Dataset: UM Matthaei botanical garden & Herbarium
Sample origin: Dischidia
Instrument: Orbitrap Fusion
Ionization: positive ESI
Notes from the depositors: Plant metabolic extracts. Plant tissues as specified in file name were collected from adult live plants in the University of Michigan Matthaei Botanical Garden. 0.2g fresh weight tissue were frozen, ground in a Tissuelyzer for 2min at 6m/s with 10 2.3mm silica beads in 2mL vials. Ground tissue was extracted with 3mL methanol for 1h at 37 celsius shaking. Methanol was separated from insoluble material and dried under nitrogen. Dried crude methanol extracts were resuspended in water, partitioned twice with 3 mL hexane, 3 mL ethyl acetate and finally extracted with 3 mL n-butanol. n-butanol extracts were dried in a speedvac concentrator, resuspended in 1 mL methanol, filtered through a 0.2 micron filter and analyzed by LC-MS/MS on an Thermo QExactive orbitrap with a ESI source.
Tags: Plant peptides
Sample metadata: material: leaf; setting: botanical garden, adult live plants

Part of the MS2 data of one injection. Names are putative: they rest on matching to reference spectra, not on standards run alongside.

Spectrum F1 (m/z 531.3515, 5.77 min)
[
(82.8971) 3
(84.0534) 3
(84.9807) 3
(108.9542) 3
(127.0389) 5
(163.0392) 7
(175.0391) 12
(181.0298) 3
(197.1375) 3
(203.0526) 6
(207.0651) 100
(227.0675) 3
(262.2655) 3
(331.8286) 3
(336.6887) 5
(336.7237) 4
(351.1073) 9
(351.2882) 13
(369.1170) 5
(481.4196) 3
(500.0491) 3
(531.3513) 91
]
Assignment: Unassigned.

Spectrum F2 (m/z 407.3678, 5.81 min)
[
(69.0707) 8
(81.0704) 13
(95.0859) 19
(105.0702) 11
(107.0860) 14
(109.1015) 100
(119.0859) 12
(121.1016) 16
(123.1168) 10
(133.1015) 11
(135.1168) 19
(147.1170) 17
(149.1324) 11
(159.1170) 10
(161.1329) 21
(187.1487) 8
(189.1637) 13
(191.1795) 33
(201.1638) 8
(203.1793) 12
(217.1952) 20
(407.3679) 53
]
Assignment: The ion is C30H47+.
Peak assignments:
69.0707: C5H9+
81.0704: C6H9+
95.0859: C7H11+
105.0702: C8H9+
107.0860: C8H11+
109.1015: C8H13+
119.0859: C9H11+
121.1016: C9H13+
123.1168: C9H15+
133.1015: C10H13+
135.1168: C10H15+
147.1170: C11H15+
149.1324: C11H17+
159.1170: C12H15+
161.1329: C12H17+
187.1487: C14H19+
189.1637: C14H21+
191.1795: C14H23+
201.1638: C15H21+
203.1793: C15H23+
217.1952: C16H25+ loss of C14H22
407.3679: C30H47+ precursor
Possible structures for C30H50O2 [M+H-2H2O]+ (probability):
Betulin, C=C(C)C1CCC2(CO)CCC3(C)C(CCC4C5(C)CCC(O)C(C)(C)C5CCC43C)C12: 13%
other: 87%

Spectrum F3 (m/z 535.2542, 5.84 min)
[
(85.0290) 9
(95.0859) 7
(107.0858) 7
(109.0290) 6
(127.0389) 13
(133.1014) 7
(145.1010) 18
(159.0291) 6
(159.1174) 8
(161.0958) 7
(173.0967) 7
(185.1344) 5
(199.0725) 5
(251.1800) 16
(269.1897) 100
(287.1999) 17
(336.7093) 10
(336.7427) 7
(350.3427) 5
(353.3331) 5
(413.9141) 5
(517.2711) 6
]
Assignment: The ion is C28H39O10+.
Peak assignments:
85.0290: C4H5O2+
95.0859: C7H11+
107.0858: C8H11+
109.0290: C6H5O2+
127.0389: C6H7O3+
133.1014: C10H13+
145.1010: C11H13+
159.0291: C6H7O5+
159.1174: C12H15+
161.0958: C11H13O+
173.0967: C12H13O+
251.1800: C19H23+
269.1897: C19H25O+
287.1999: C19H27O2+

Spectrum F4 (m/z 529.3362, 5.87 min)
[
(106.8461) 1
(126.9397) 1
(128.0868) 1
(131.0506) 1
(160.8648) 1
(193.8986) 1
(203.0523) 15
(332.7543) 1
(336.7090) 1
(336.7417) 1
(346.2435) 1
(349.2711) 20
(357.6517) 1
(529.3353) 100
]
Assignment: Unknown.

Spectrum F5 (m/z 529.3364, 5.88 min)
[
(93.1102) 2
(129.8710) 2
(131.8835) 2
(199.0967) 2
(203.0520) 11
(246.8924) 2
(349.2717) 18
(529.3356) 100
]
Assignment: No confident match or formula.

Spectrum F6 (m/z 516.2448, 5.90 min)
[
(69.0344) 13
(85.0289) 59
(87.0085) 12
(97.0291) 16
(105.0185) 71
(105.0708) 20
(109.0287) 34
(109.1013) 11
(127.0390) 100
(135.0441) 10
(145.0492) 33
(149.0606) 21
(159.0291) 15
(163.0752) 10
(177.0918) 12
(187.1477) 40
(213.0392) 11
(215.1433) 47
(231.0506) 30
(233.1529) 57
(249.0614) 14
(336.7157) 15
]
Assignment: C24H38NO11+; most likely C24H34O11 as [M+NH4]+. No structure assigned.
Peak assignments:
69.0344: C4H5O+
85.0289: C4H5O2+
87.0085: C3H3O3+
97.0291: C5H5O2+
105.0185: C3H5O4+
105.0708: C8H9+
109.0287: C6H5O2+
109.1013: C8H13+
127.0390: C6H7O3+
135.0441: C8H7O2+
145.0492: C6H9O4+
149.0606: C9H9O2+
159.0291: C6H7O5+
163.0752: C10H11O2+
177.0918: C11H13O2+
187.1477: C14H19+
213.0392: C9H9O6+
215.1433: C15H19O+
231.0506: C9H11O7+
233.1529: C15H21O2+
249.0614: C9H13O8+

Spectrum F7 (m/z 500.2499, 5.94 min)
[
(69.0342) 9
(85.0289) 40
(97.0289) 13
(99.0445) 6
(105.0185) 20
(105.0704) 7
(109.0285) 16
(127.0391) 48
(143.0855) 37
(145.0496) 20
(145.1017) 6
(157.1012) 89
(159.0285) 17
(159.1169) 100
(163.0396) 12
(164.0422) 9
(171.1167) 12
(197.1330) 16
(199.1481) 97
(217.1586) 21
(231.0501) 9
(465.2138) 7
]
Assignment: C24H38NO10+; most likely C24H34O10 as [M+NH4]+. No structure assigned. Class: Prenol lipids.
Peak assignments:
69.0342: C4H5O+
85.0289: C4H5O2+
97.0289: C5H5O2+
99.0445: C5H7O2+
105.0185: C3H5O4+
105.0704: C8H9+
109.0285: C6H5O2+
127.0391: C6H7O3+
143.0855: C11H11+
145.0496: C6H9O4+
145.1017: C11H13+
157.1012: C12H13+
159.0285: C6H7O5+
159.1169: C12H15+
163.0396: C9H7O3+
171.1167: C13H15+
197.1330: C15H17+
199.1481: C15H19+
217.1586: C15H21O+
231.0501: C9H11O7+
465.2138: C24H33O9+ loss of H2O + NH3

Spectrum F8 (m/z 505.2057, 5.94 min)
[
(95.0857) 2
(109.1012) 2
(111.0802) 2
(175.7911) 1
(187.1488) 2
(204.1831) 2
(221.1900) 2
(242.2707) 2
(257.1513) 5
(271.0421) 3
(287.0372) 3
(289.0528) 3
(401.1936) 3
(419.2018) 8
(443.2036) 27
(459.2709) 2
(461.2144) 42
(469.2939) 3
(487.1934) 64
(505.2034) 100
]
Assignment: C24H34NaO10+; most likely C24H34O10 as [M+Na]+. No structure assigned.
Peak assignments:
257.1513: C15H22NaO2+
271.0421: C9H12NaO8+
287.0372: C9H12NaO9+
289.0528: C9H14NaO9+
401.1936: C21H30NaO6+ loss of C3H4O4
443.2036: C23H32NaO7+ loss of CH2O3
461.2144: C23H34NaO8+ loss of CO2
487.1934: C24H32NaO9+ loss of H2O
505.2034: C24H34NaO10+ precursor

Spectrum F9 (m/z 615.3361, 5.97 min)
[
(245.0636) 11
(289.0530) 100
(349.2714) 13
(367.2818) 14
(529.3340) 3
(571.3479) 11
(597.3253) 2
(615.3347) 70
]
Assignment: C29H52NaO12+; most likely C29H52O12 as [M+Na]+. No structure assigned.
Peak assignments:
245.0636: C8H14NaO7+
289.0530: C9H14NaO9+
349.2714: C20H38NaO3+
367.2818: C20H40NaO4+
571.3479: C28H52NaO10+ loss of CO2
615.3347: C29H52NaO12+ precursor

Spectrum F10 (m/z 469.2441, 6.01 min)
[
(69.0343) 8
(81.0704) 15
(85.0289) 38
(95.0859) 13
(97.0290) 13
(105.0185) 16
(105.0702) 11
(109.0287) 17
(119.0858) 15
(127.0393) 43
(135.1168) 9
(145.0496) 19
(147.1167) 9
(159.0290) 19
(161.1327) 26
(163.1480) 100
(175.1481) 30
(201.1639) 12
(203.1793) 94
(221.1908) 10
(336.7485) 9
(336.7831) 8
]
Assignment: The ion is C24H37O9+.
Peak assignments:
69.0343: C4H5O+
81.0704: C6H9+
85.0289: C4H5O2+
95.0859: C7H11+
97.0290: C5H5O2+
105.0185: C3H5O4+
105.0702: C8H9+
109.0287: C6H5O2+
119.0858: C9H11+
127.0393: C6H7O3+
135.1168: C10H15+
145.0496: C6H9O4+
147.1167: C11H15+
159.0290: C6H7O5+
161.1327: C12H17+
163.1480: C12H19+
175.1481: C13H19+
201.1639: C15H21+
203.1793: C15H23+
221.1908: C15H25O+

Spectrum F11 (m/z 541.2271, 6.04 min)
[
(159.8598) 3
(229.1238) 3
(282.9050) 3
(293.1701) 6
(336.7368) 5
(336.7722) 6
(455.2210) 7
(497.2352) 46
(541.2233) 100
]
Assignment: Not annotated.

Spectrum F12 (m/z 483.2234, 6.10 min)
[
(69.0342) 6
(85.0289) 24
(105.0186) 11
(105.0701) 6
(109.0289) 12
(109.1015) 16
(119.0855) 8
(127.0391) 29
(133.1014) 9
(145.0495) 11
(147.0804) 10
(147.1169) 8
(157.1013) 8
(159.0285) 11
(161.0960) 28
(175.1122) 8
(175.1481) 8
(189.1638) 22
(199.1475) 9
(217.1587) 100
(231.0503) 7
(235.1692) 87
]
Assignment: The ion is C24H35O10+. Class: Prenol lipids.
Peak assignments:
69.0342: C4H5O+
85.0289: C4H5O2+
105.0186: C3H5O4+
105.0701: C8H9+
109.0289: C6H5O2+
109.1015: C8H13+
119.0855: C9H11+
127.0391: C6H7O3+
133.1014: C10H13+
145.0495: C6H9O4+
147.0804: C10H11O+
147.1169: C11H15+
157.1013: C12H13+
159.0285: C6H7O5+
161.0960: C11H13O+
175.1122: C12H15O+
175.1481: C13H19+
189.1638: C14H21+
199.1475: C15H19+
217.1587: C15H21O+
231.0503: C9H11O7+
235.1692: C15H23O2+

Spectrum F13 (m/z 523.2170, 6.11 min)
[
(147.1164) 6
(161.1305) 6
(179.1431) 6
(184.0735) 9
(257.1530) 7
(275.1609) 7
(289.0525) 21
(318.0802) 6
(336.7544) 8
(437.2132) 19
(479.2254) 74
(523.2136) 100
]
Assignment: C24H36NaO11+; most likely C24H36O11 as [M+Na]+. No structure assigned.
Peak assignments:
147.1164: C11H15+
179.1431: C12H19O+
184.0735: C9H12O4+•
257.1530: C17H21O2+
275.1609: C15H24NaO3+
289.0525: C9H14NaO9+
437.2132: C21H34NaO8+ loss of C3H2O3
479.2254: C23H36NaO9+ loss of CO2
523.2136: C24H36NaO11+ precursor

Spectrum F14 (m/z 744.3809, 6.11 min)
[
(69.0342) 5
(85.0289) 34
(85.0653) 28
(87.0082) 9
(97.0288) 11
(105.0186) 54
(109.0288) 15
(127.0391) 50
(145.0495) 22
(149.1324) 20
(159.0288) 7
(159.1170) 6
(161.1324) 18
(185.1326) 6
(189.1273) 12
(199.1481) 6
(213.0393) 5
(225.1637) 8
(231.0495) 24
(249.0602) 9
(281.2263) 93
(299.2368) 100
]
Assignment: C36H58NO15+; most likely C36H54O15 as [M+NH4]+. No structure assigned. Class: Steroids and steroid derivatives.
Peak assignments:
69.0342: C4H5O+
85.0289: C4H5O2+
85.0653: C5H9O+
87.0082: C3H3O3+
97.0288: C5H5O2+
105.0186: C3H5O4+
109.0288: C6H5O2+
127.0391: C6H7O3+
145.0495: C6H9O4+
149.1324: C11H17+
159.0288: C6H7O5+
159.1170: C12H15+
161.1324: C12H17+
185.1326: C14H17+
189.1273: C13H17O+
199.1481: C15H19+
213.0393: C9H9O6+
225.1637: C17H21+
231.0495: C9H11O7+
249.0602: C9H13O8+
281.2263: C21H29+
299.2368: C21H31O+

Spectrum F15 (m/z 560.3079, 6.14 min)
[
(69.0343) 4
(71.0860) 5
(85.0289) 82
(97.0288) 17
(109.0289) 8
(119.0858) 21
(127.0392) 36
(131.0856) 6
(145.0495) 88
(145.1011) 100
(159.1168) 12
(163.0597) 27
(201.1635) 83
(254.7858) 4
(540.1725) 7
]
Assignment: C27H46NO11+; most likely C27H42O11 as [M+NH4]+. No structure assigned.
Peak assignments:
69.0343: C4H5O+
71.0860: C5H11+
85.0289: C4H5O2+
97.0288: C5H5O2+
109.0289: C6H5O2+
119.0858: C9H11+
127.0392: C6H7O3+
131.0856: C10H11+
145.0495: C6H9O4+
145.1011: C11H13+
159.1168: C12H15+
163.0597: C6H11O5+
201.1635: C15H21+

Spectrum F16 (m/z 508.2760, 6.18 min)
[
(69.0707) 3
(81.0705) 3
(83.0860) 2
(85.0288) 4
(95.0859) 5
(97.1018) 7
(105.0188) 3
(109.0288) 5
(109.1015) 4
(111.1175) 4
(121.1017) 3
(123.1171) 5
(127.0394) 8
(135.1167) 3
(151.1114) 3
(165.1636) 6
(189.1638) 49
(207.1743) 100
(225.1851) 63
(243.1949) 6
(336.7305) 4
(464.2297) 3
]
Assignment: C23H42NO11+; most likely C23H38O11 as [M+NH4]+. No structure assigned.
Peak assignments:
95.0859: C7H11+
97.1018: C7H13+
109.0288: C6H5O2+
111.1175: C8H15+
123.1171: C9H15+
127.0394: C6H7O3+
165.1636: C12H21+
189.1638: C14H21+
207.1743: C14H23O+
225.1851: C14H25O2+
243.1949: C14H27O3+

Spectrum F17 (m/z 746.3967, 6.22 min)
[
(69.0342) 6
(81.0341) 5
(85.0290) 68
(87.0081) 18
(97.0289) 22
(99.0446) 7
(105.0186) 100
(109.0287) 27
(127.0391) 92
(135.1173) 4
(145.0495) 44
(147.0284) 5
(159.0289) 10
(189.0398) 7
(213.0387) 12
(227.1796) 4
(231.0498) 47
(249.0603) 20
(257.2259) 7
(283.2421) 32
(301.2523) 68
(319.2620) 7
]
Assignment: C36H60NO15+; most likely C36H56O15 as [M+NH4]+. No structure assigned. Class: Steroids and steroid derivatives.
Peak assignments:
69.0342: C4H5O+
81.0341: C5H5O+
85.0290: C4H5O2+
87.0081: C3H3O3+
97.0289: C5H5O2+
99.0446: C5H7O2+
105.0186: C3H5O4+
109.0287: C6H5O2+
127.0391: C6H7O3+
145.0495: C6H9O4+
147.0284: C5H7O5+
159.0289: C6H7O5+
189.0398: C7H9O6+
213.0387: C9H9O6+
231.0498: C9H11O7+
249.0603: C9H13O8+
257.2259: C19H29+
283.2421: C21H31+
301.2523: C21H33O+
319.2620: C21H35O2+

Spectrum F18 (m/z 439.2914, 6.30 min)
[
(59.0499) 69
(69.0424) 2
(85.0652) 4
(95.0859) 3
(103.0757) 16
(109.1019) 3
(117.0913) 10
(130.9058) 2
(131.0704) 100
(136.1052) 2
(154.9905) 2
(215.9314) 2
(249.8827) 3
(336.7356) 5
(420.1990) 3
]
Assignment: C21H43O9+; most likely C21H42O9 as [M+H]+. No structure assigned. Class: Organooxygen compounds.
Peak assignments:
59.0499: C3H7O+
103.0757: C5H11O2+
117.0913: C6H13O2+
131.0704: C6H11O3+
Possible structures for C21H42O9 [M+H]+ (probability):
CC(O)COC(C)COC(C)COC(C)COC(C)COC(C)COC(C)C(=O)O (in silico): 17%
CC(O)COC(C)COC(C)COC(C)COC(C)COC(C)COCCC(=O)O: 8%
other: 75%

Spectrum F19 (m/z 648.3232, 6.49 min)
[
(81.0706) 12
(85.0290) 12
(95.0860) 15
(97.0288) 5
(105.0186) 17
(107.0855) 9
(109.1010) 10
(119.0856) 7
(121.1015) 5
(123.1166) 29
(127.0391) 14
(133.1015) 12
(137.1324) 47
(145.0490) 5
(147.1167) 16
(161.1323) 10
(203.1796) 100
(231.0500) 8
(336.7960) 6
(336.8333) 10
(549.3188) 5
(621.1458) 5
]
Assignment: C30H50NO14+; most likely C30H46O14 as [M+NH4]+. No structure assigned.
Peak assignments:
81.0706: C6H9+
85.0290: C4H5O2+
95.0860: C7H11+
97.0288: C5H5O2+
105.0186: C3H5O4+
107.0855: C8H11+
109.1010: C8H13+
119.0856: C9H11+
121.1015: C9H13+
123.1166: C9H15+
127.0391: C6H7O3+
133.1015: C10H13+
137.1324: C10H17+
145.0490: C6H9O4+
147.1167: C11H15+
161.1323: C12H17+
203.1796: C15H23+
231.0500: C9H11O7+

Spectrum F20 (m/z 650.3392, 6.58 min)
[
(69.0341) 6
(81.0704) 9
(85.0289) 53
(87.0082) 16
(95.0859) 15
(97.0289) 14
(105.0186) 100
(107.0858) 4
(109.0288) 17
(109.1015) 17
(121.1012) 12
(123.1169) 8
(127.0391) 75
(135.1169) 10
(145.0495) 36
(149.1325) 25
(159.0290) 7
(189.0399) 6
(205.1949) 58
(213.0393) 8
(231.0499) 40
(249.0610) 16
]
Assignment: C30H52NO14+; most likely C30H48O14 as [M+NH4]+. No structure assigned.
Peak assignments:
69.0341: C4H5O+
81.0704: C6H9+
85.0289: C4H5O2+
87.0082: C3H3O3+
95.0859: C7H11+
97.0289: C5H5O2+
105.0186: C3H5O4+
107.0858: C8H11+
109.0288: C6H5O2+
109.1015: C8H13+
121.1012: C9H13+
123.1169: C9H15+
127.0391: C6H7O3+
135.1169: C10H15+
145.0495: C6H9O4+
149.1325: C11H17+
159.0290: C6H7O5+
189.0399: C7H9O6+
205.1949: C15H25+
213.0393: C9H9O6+
231.0499: C9H11O7+
249.0610: C9H13O8+

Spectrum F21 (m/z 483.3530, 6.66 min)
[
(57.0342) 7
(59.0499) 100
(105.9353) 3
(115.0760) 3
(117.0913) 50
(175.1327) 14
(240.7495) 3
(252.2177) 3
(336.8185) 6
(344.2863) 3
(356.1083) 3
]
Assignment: [M+H]+, C24H50O9, CC(O)COC(C)COC(C)COC(C)COC(C)COC(C)COC(C)COC(C)CO, PPG (8) [level 2]. (Organic oxygen compounds / Organooxygen compounds).
Peak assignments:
57.0342: C3H5O+
59.0499: C3H7O+
115.0760: C6H11O2+
117.0913: C6H13O2+
175.1327: C9H19O3+

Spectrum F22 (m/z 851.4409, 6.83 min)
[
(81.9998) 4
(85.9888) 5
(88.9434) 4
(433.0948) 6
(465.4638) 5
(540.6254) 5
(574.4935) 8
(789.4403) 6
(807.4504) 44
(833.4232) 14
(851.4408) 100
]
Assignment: The ion is C42H68NaO16+.
Peak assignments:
433.0948: C15H22NaO13+
574.4935: C37H66O4+•
789.4403: C41H66NaO13+ loss of CH2O3
807.4504: C41H68NaO14+ loss of CO2
851.4408: C42H68NaO16+ precursor

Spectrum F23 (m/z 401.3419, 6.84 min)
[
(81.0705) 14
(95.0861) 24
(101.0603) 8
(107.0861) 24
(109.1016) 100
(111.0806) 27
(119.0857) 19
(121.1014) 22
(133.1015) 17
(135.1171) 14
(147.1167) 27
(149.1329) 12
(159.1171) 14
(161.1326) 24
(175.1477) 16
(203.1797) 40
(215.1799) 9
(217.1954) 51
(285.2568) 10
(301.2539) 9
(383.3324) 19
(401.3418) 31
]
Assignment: The ion is C27H45O2+.
Peak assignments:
81.0705: C6H9+
95.0861: C7H11+
101.0603: C5H9O2+
107.0861: C8H11+
109.1016: C8H13+
111.0806: C7H11O+
119.0857: C9H11+
121.1014: C9H13+
133.1015: C10H13+
135.1171: C10H15+
147.1167: C11H15+
149.1329: C11H17+
159.1171: C12H15+
161.1326: C12H17+
175.1477: C13H19+
203.1797: C15H23+ loss of C12H22O2
215.1799: C16H23+ loss of C11H22O2
217.1954: C16H25+ loss of C11H20O2
285.2568: C21H33+ loss of C6H12O2
301.2539: C21H33O+ loss of C6H12O
383.3324: C27H43O+ loss of H2O
401.3418: C27H45O2+ precursor

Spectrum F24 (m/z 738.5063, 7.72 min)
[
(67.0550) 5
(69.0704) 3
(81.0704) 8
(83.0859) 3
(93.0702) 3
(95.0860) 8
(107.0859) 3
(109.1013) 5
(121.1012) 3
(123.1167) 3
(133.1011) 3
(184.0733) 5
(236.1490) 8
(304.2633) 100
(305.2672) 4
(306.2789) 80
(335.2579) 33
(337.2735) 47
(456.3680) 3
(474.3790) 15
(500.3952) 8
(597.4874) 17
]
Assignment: The ion is C41H73NO8P+. Class: Glycerophospholipids.
Peak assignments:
67.0550: C5H7+
81.0704: C6H9+
95.0860: C7H11+
109.1013: C8H13+
184.0733: C5H15NO4P+
236.1490: C10H22NO5+
304.2633: C20H34NO+
306.2789: C20H36NO+
335.2579: C21H35O3+
337.2735: C21H37O3+
597.4874: C39H65O4+ loss of C2H8NO4P

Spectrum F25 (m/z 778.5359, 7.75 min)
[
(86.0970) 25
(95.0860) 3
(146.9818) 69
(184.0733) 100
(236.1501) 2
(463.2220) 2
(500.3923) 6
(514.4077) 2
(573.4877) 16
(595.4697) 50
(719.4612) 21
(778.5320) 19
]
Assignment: The ion is C42H78NNaO8P+. Class: Glycerophospholipids.
Peak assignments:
86.0970: C5H12N+
146.9818: C2H5NaO4P+
719.4612: C39H69NaO8P+ loss of C3H9N
778.5320: C42H78NNaO8P+ precursor

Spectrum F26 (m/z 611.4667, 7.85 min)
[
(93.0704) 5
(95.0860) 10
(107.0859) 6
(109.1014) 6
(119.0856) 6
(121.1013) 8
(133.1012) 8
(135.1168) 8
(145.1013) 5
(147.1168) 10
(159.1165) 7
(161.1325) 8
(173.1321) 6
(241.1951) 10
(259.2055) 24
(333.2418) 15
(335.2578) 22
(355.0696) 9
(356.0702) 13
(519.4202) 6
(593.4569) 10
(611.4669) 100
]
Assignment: The ion is C39H63O5+.
Peak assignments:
93.0704: C7H9+
95.0860: C7H11+
107.0859: C8H11+
109.1014: C8H13+
119.0856: C9H11+
121.1013: C9H13+
133.1012: C10H13+
135.1168: C10H15+
145.1013: C11H13+
147.1168: C11H15+
159.1165: C12H15+
161.1325: C12H17+
173.1321: C13H17+
241.1951: C18H25+
259.2055: C18H27O+
333.2418: C21H33O3+
335.2578: C21H35O3+
519.4202: C36H55O2+ loss of C3H8O3
593.4569: C39H61O4+ loss of H2O
611.4669: C39H63O5+ precursor

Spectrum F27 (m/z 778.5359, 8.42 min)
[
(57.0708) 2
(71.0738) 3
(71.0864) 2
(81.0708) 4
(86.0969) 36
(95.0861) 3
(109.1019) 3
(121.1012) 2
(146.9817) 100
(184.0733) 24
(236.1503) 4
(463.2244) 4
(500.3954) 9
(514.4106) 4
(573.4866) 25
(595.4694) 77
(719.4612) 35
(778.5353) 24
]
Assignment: C42H78NNaO8P+; most likely C42H78NO8P as [M+Na]+. No structure assigned. Class: Glycerophospholipids.
Peak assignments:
86.0969: C5H12N+
146.9817: C2H5NaO4P+
463.2244: C23H37NaO6P+
719.4612: C39H69NaO8P+ loss of C3H9N
778.5353: C42H78NNaO8P+ precursor
